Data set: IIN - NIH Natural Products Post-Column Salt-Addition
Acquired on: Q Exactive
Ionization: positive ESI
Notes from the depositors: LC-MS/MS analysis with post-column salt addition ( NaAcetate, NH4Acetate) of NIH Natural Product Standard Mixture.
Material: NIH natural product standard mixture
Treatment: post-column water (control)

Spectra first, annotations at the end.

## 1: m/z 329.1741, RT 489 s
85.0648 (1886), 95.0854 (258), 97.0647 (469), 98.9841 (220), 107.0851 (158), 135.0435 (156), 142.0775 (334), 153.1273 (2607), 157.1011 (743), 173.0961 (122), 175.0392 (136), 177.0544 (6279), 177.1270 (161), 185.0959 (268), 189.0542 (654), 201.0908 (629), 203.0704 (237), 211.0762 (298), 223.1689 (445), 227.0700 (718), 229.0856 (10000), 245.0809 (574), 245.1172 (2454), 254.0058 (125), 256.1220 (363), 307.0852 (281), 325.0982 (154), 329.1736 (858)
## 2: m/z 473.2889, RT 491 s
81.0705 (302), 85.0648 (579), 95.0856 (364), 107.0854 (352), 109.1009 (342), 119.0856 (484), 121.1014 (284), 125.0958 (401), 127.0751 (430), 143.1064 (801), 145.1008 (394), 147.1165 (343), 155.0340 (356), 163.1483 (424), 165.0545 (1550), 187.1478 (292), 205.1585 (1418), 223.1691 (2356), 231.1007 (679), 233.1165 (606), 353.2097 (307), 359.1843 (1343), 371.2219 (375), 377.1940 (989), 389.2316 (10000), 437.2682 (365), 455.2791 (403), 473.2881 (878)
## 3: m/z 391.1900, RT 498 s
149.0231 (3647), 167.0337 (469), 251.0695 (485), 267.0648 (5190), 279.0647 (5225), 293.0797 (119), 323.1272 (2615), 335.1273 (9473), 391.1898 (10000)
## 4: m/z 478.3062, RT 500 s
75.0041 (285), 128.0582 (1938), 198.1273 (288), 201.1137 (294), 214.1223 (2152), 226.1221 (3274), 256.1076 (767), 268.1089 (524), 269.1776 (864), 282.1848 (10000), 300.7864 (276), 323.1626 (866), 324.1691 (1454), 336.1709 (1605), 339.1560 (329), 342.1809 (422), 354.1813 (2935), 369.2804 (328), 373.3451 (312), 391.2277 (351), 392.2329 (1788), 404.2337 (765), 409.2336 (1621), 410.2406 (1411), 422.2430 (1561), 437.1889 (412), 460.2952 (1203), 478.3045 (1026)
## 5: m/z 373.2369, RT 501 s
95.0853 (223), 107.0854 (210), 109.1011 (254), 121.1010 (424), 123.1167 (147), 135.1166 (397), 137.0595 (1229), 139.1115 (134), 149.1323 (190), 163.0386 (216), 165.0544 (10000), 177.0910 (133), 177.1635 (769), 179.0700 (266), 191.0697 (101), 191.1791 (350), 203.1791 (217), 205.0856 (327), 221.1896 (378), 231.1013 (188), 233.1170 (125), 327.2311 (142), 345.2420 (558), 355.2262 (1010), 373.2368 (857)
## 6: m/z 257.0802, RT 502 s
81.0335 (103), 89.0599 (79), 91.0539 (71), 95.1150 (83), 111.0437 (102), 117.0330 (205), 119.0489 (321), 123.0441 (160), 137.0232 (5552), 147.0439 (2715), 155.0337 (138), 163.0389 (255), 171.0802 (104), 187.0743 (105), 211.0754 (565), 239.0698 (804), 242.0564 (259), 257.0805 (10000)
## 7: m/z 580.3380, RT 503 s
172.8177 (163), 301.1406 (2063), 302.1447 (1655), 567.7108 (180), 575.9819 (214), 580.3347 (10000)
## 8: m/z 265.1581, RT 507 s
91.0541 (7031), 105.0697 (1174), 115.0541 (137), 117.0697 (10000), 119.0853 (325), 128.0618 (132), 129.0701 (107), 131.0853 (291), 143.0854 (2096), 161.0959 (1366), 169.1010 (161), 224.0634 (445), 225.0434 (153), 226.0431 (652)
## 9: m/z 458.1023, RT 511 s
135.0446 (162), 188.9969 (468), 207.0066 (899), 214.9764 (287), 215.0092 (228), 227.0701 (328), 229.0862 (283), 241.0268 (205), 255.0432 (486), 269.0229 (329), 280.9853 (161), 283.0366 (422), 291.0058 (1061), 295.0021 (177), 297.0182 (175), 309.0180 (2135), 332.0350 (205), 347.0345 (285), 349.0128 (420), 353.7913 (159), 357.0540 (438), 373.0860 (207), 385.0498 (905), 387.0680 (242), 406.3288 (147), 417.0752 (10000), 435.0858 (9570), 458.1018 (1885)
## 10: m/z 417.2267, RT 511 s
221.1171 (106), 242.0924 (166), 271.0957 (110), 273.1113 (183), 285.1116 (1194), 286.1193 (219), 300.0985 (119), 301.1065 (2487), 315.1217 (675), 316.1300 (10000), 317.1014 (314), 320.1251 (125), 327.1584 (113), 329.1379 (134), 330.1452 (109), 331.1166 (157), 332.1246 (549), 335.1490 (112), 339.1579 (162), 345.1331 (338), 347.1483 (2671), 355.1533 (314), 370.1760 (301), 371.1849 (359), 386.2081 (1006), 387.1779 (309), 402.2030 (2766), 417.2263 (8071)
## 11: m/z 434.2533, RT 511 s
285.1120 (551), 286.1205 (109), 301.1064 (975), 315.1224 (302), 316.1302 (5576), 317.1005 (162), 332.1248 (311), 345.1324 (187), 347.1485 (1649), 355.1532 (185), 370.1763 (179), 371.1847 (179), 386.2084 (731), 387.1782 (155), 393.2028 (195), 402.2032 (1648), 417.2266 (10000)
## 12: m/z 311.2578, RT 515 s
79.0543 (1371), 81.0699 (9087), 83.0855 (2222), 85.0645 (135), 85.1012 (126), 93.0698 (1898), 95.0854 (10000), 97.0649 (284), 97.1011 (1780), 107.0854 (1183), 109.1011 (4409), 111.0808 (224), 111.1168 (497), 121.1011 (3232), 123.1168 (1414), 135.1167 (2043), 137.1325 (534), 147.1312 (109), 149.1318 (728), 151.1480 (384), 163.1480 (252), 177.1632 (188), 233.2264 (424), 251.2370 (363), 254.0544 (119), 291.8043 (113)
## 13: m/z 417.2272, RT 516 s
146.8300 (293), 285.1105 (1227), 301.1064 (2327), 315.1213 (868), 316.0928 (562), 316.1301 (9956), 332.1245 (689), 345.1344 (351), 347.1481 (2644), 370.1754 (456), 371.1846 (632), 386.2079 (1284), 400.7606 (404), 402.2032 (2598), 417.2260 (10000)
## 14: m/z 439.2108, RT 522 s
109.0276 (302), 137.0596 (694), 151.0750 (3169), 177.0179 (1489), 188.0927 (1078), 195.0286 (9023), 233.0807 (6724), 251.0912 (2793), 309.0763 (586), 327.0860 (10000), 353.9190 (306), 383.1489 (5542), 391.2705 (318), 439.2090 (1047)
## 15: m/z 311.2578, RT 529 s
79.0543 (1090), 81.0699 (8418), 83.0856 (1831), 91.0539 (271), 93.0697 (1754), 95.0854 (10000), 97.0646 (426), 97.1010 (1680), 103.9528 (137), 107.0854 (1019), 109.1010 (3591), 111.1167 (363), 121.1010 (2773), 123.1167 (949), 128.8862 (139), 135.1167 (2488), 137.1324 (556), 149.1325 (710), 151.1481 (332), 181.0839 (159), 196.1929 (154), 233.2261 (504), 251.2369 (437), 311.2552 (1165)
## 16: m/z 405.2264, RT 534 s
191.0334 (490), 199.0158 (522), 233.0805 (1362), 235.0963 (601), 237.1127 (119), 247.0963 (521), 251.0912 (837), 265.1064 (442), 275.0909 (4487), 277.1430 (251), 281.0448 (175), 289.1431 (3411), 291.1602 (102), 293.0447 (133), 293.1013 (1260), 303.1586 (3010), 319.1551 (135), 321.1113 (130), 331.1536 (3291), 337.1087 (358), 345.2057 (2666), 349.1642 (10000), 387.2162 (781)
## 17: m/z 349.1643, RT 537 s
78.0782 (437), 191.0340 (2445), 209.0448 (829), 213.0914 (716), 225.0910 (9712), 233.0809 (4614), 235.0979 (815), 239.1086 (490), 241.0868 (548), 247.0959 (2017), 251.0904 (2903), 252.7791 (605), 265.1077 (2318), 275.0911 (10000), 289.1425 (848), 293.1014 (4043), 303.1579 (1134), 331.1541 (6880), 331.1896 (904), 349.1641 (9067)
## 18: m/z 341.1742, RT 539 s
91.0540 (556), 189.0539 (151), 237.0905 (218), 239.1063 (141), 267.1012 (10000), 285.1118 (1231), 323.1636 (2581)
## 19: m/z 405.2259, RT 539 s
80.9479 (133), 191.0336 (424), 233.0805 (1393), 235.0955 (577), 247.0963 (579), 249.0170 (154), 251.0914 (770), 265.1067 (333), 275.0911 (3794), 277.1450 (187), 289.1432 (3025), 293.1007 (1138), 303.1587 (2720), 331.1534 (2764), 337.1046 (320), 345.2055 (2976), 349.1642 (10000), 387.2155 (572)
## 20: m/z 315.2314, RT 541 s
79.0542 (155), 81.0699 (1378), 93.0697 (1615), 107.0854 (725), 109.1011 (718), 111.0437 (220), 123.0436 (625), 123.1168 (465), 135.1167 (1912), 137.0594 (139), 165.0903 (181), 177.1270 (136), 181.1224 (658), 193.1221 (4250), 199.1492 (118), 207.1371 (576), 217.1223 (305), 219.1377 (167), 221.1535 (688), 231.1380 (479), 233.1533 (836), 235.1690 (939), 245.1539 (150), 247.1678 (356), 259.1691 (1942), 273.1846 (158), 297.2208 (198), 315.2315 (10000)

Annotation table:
1 (329.1741): Composition C20H25O4+; not identified further.
Fragment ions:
- m/z 85.0648 C5H9O+
- m/z 97.0647 C6H9O+
- m/z 153.1273 C10H17O+
- m/z 157.1011 C12H13+
- m/z 177.0544 C10H9O3+
- m/z 189.0542 C11H9O3+
- m/z 201.0908 C13H13O2+
- m/z 227.0700 C14H11O3+
- m/z 229.0856 C14H13O3+
- m/z 245.0809 C14H13O4+
- m/z 245.1172 C15H17O3+
- m/z 329.1736 precursor
2 (473.2889): Composition C28H41O6+; not identified further.
Fragment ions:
- m/z 85.0648 C5H9O+
- m/z 119.0856 C9H11+
- m/z 125.0958 C8H13O+
- m/z 127.0751 C7H11O2+
- m/z 143.1064 C8H15O2+
- m/z 163.1483 C12H19+
- m/z 165.0545 C9H9O3+
- m/z 205.1585 C14H21O+
- m/z 223.1691 C14H23O2+
- m/z 231.1007 C14H15O3+
- m/z 233.1165 C14H17O3+
- m/z 359.1843 C21H27O5+
- m/z 377.1940 C21H29O6+
- m/z 389.2316 C23H33O5+
- m/z 455.2791 C28H39O5+
- m/z 473.2881 precursor
3 (391.1900): [M+H]+, C25H26O4, CC(C)=CCc1cc(-c2coc3c(CC=C(C)C)c(O)ccc3c2=O)ccc1O, Erysubin F [level 2].
Fragment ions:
- m/z 149.0231 C8H5O3+
- m/z 251.0695 C16H11O3+
- m/z 267.0648 C16H11O4+
- m/z 279.0647 C17H11O4+
- m/z 323.1272 C20H19O4+
- m/z 335.1273 C21H19O4+
- m/z 391.1898 precursor
4 (478.3062): Ion C29H40N3O3+, likely [M+H]+ of C29H39N3O3; structure open.
Fragment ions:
- m/z 214.1223 C14H16NO+
- m/z 226.1221 C15H16NO+
- m/z 256.1076 C14H14N3O2+
- m/z 282.1848 C19H24NO+
- m/z 324.1691 C19H22N3O2+
- m/z 336.1709 C20H22N3O2+
- m/z 342.1809 C19H24N3O3+
- m/z 354.1813 C20H24N3O3+
- m/z 392.2329 C24H30N3O2+
- m/z 404.2337 C25H30N3O2+
- m/z 422.2430 C25H32N3O3+
- m/z 460.2952 C29H38N3O2+
- m/z 478.3045 precursor
Ranked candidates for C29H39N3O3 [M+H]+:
- 7% C=CC(C)(C)c1[nH]c2c(CC=C(C)C)c(CC=C(C)C)ccc2c1C(O)C1NC(=O)C(C)NC1=O
- 4% 29-hydroxyechinulin, C=CC(C)(C)c1[nH]c2c(CC=C(C)CO)cc(CC=C(C)C)cc2c1CC1NC(=O)C(C)NC1=O
- 89% none of these
5 (373.2369): Neutral formula C23H32O4 ([M+H]+); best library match LL-Z1272.Episilon, SMILES CC(=CCc1c(O)cc(C)c(C=O)c1O)CCC1(C)C(C)CCC(=O)C1C.
Fragment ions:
- m/z 95.0853 C7H11+
- m/z 107.0854 C8H11+
- m/z 109.1011 C8H13+
- m/z 121.1010 C9H13+
- m/z 123.1167 C9H15+
- m/z 135.1166 C10H15+
- m/z 137.0595 C8H9O2+
- m/z 139.1115 C9H15O+ from *C1(C)C(C)CCC(=O)C1C
- m/z 149.1323 C11H17+
- m/z 165.0544 C9H9O3+ from *Cc1c(O)cc(C)c(C=O)c1O
- m/z 177.0910 C11H13O2+
- m/z 177.1635 C13H21+
- m/z 179.0700 C10H11O3+
- m/z 191.0697 C11H11O3+
- m/z 191.1791 C14H23+
- m/z 203.1791 C15H23+
- m/z 205.0856 C12H13O3+ from *C(C)=CCc1c(O)cc(C)c(C=O)c1O
- m/z 221.1896 C15H25O+ from *CC=C(C)CCC1(C)C(C)CCC(=O)C1C
- m/z 231.1013 C14H15O3+
- m/z 233.1170 C14H17O3+ from *CCC(C)=CCc1c(O)cc(C)c(C=O)c1O
- m/z 345.2420 C22H33O3+
- m/z 355.2262 C23H31O3+
- m/z 373.2368 precursor
6 (257.0802): Putatively isoliquiritigenin (C15H12O4, [M+H]+): O=C(C=Cc1ccc(O)cc1)c1ccc(O)cc1O The spectrum does not separate it from Liquiritigenin (O=C1CC(c2ccc(O)cc2)Oc2cc(O)ccc21).
Fragment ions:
- m/z 117.0330 C8H5O+
- m/z 119.0489 C8H7O+
- m/z 123.0441 C7H7O2+
- m/z 137.0232 C7H5O3+
- m/z 147.0439 C9H7O2+
- m/z 155.0337 C7H7O4+
- m/z 163.0389 C9H7O3+
- m/z 211.0754 C14H11O2+
- m/z 239.0698 C15H11O3+
- m/z 257.0805 precursor
7 (580.3380): No annotation.
8 (265.1581): Composition C19H21O+; not identified further.
Fragment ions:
- m/z 91.0541 C7H7+
- m/z 105.0697 C8H9+
- m/z 117.0697 C9H9+
- m/z 143.0854 C11H11+
- m/z 161.0959 C11H13O+
9 (458.1023): No annotation.
10 (417.2267): Neutral formula C24H32O6 ([M+H]+); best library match schisandrin A, SMILES c12cc(OC)c(OC)c(OC)c1-c1c(cc(OC)c(OC)c1OC)CC(C)C(C)C2. Co-elutes with 11, which gives this ion as a fragment: possibly formed in the source.
Fragment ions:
- m/z 221.1171 C13H17O3+
- m/z 271.0957 C16H15O4+
- m/z 273.1113 C16H17O4+
- m/z 285.1116 C17H17O4+
- m/z 301.1065 C17H17O5+
- m/z 315.1217 C18H19O5+
- m/z 316.1300 C18H20O5+•
- m/z 317.1014 C17H17O6+
- m/z 327.1584 C20H23O4+
- m/z 329.1379 C19H21O5+
- m/z 331.1166 C18H19O6+
- m/z 335.1490 C18H23O6+
- m/z 339.1579 C21H23O4+
- m/z 345.1331 C19H21O6+
- m/z 347.1483 C19H23O6+
- m/z 355.1533 C21H23O5+
- m/z 371.1849 C22H27O5+
- m/z 386.2081 C23H30O5+•
- m/z 402.2030 C23H30O6+•
- m/z 417.2263 precursor
11 (434.2533): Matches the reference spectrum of schisandrin A. Formula C24H32O6, ion [M+NH4]+, structure COc1cc2c(c(OC)c1OC)-c1c(cc(OC)c(OC)c1OC)CC(C)C(C)C2.
Fragment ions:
- m/z 316.1302 C18H20O5+•
- m/z 347.1485 C19H23O6+
- m/z 402.2032 C23H30O6+•
- m/z 417.2266 C24H33O6+
12 (311.2578): Composition C19H35O3+; not identified further. Likely class: Fatty Acyls.
Fragment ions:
- m/z 79.0543 C6H7+
- m/z 81.0699 C6H9+
- m/z 83.0855 C6H11+
- m/z 93.0698 C7H9+
- m/z 95.0854 C7H11+
- m/z 97.1011 C7H13+
- m/z 107.0854 C8H11+
- m/z 109.1011 C8H13+
- m/z 111.1168 C8H15+
- m/z 121.1011 C9H13+
- m/z 123.1168 C9H15+
- m/z 135.1167 C10H15+
- m/z 137.1325 C10H17+
- m/z 149.1318 C11H17+
- m/z 233.2264 C17H29+
13 (417.2272): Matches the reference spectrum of schisandrin A. Formula C24H32O6, ion [M+H]+, structure COc1cc2c(c(OC)c1OC)-c1c(cc(OC)c(OC)c1OC)CC(C)C(C)C2.
Fragment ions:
- m/z 301.1064 C17H17O5+
- m/z 315.1213 C18H19O5+
- m/z 316.1301 C18H20O5+•
- m/z 347.1481 C19H23O6+
- m/z 371.1846 C22H27O5+
- m/z 386.2079 C23H30O5+•
- m/z 402.2032 C23H30O6+•
- m/z 417.2260 precursor
14 (439.2108): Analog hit: Monotesone B | CC(C)=CCc1c(O)c(CC=C(C)C)c2c(c1O)C(=O)CC(c1cc(O)cc(O)c1)O2 | [M+H]+ | delta +14.0157 | +CH2. So [M+H]+ of C26H30O6. Probably one more CH2 (methylated form or homolog); the site is not known. Treat the relationship as a lead only.
Fragment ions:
- m/z 109.0276 C6H5O2+
- m/z 137.0596 C8H9O2+
- m/z 151.0750 C9H11O2+
- m/z 177.0179 C9H5O4+
- m/z 195.0286 C9H7O5+
- m/z 233.0807 C13H13O4+
- m/z 251.0912 C13H15O5+
- m/z 309.0763 C18H13O5+
- m/z 327.0860 C18H15O6+
- m/z 383.1489 C22H23O6+
- m/z 439.2090 precursor
15 (311.2578): Composition C19H35O3+; not identified further.
Fragment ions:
- m/z 79.0543 C6H7+
- m/z 81.0699 C6H9+
- m/z 83.0856 C6H11+
- m/z 93.0697 C7H9+
- m/z 95.0854 C7H11+
- m/z 97.0646 C6H9O+
- m/z 97.1010 C7H13+
- m/z 107.0854 C8H11+
- m/z 109.1010 C8H13+
- m/z 121.1010 C9H13+
- m/z 123.1167 C9H15+
- m/z 135.1167 C10H15+
- m/z 137.1324 C10H17+
- m/z 149.1325 C11H17+
- m/z 233.2261 C17H29+
- m/z 251.2369 C17H31O+
- m/z 311.2552 precursor
16 (405.2264): Neutral formula C23H32O6 ([M+H]+); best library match 3-[5-hydroxy-7-methoxy-2,3-dimethyl-6-(3-methylbut-2-enyl)-4-oxo-2,3-dihydrochromen-8-yl]hexanoic acid, SMILES c1(C(CCC)CC(=O)O)c(OC)c(CC=C(C)C)c(O)c2c1OC(C)C(C)C2=O.
Fragment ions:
- m/z 191.0334 C10H7O4+
- m/z 233.0805 C13H13O4+
- m/z 235.0963 C13H15O4+
- m/z 237.1127 C13H17O4+
- m/z 247.0963 C14H15O4+
- m/z 251.0912 C13H15O5+
- m/z 265.1064 C14H17O5+
- m/z 275.0909 C15H15O5+
- m/z 277.1430 C16H21O4+
- m/z 289.1431 C17H21O4+ from *c1c(OC)c(CC=C(C)C)c(O)c2c1OC(C)C(C)C2=O
- m/z 293.1013 C15H17O6+
- m/z 303.1586 C18H23O4+
- m/z 331.1536 C19H23O5+
- m/z 345.2057 C21H29O4+ from *C(CCC)c1c(OC)c(CC=C(C)C)c(O)c2c1OC(C)C(C)C2=O
- m/z 349.1642 C19H25O6+ from *Cc1c(O)c2c(c(C(CCC)CC(=O)O)c1OC)OC(C)C(C)C2=O
- m/z 387.2162 C23H31O5+
17 (349.1643): Composition C19H25O6+; not identified further. Co-elutes with 16, which gives this ion as a fragment: possibly formed in the source.
Fragment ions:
- m/z 191.0340 C10H7O4+
- m/z 209.0448 C10H9O5+
- m/z 213.0914 C14H13O2+
- m/z 233.0809 C13H13O4+
- m/z 247.0959 C14H15O4+
- m/z 251.0904 C13H15O5+
- m/z 275.0911 C15H15O5+
- m/z 289.1425 C17H21O4+
- m/z 293.1014 C15H17O6+
- m/z 303.1579 C18H23O4+
- m/z 331.1541 C19H23O5+
- m/z 349.1641 precursor
18 (341.1742): [M+H]+ of C21H24O4. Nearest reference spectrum 2-hydroxy-4-methoxy-3-(3-methylbut-2-enyl)-6-(2-phenylethyl)benzoic acid, COc1cc(CCc2ccccc2)c(C(=O)O)c(O)c1CC=C(C)C; the fit is partial, so an isomer is as likely.
Fragment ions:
- m/z 91.0540 C7H7+
- m/z 189.0539 C11H9O3+
- m/z 237.0905 C16H13O2+
- m/z 239.1063 C16H15O2+
- m/z 267.1012 C17H15O3+
- m/z 285.1118 C17H17O4+
- m/z 323.1636 C21H23O3+
19 (405.2259): Level 2: 3-[5-hydroxy-7-methoxy-2,3-dimethyl-6-(3-methylbut-2-enyl)-4-oxo-2,3-dihydrochromen-8-yl]hexanoic acid | C23H32O6 | [M+H]+ | C(CC)C(CC(=O)O)c1c(OC)c(CC=C(C)C)c(O)c2c1OC(C)C(C)C2=O.
Fragment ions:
- m/z 191.0336 C10H7O4+
- m/z 233.0805 C13H13O4+
- m/z 235.0955 C13H15O4+
- m/z 247.0963 C14H15O4+
- m/z 251.0914 C13H15O5+
- m/z 265.1067 C14H17O5+
- m/z 275.0911 C15H15O5+
- m/z 289.1432 C17H21O4+ from *c1c(OC)c(CC=C(C)C)c(O)c2c1OC(C)C(C)C2=O
- m/z 293.1007 C15H17O6+
- m/z 303.1587 C18H23O4+
- m/z 331.1534 C19H23O5+
- m/z 345.2055 C21H29O4+ from *C(CCC)c1c(OC)c(CC=C(C)C)c(O)c2c1OC(C)C(C)C2=O
- m/z 349.1642 C19H25O6+ from *Cc1c(O)c2c(c(C(CCC)CC(=O)O)c1OC)OC(C)C(C)C2=O
- m/z 387.2155 C23H31O5+
20 (315.2314): Ion C21H31O2+, likely [M+H]+ of C21H30O2; structure open.
Fragment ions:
- m/z 81.0699 C6H9+
- m/z 93.0697 C7H9+
- m/z 107.0854 C8H11+
- m/z 109.1011 C8H13+
- m/z 111.0437 C6H7O2+
- m/z 123.0436 C7H7O2+
- m/z 123.1168 C9H15+
- m/z 135.1167 C10H15+
- m/z 165.0903 C10H13O2+
- m/z 181.1224 C11H17O2+
- m/z 193.1221 C12H17O2+
- m/z 207.1371 C13H19O2+
- m/z 217.1223 C14H17O2+
- m/z 221.1535 C14H21O2+
- m/z 231.1380 C15H19O2+
- m/z 233.1533 C15H21O2+
- m/z 235.1690 C15H23O2+
- m/z 259.1691 C17H23O2+
- m/z 297.2208 C21H29O+
- m/z 315.2315 precursor
Ranked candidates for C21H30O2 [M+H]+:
- 21% delta9-Tetrahydrocannabinol, CCCCCc1cc(O)c2c(c1)OC(C)(C)C1CCC(C)=CC21
- 19% Cannabidiol, C=C(C)C1CCC(C)=CC1c1c(O)cc(CCCCC)cc1O
- 4% Isotetrahydrocannabinol, C=C(C)C1CCC2(C)CC1c1c(O)cc(CCCCC)cc1O2
- 4% C=C(C)C1CCC=C(C)C1c1c(O)cc(CCCCC)cc1O
- 4% CC=CC1CCC(C)=CC1c1c(O)cc(CCCCC)cc1O
- 48% none of these
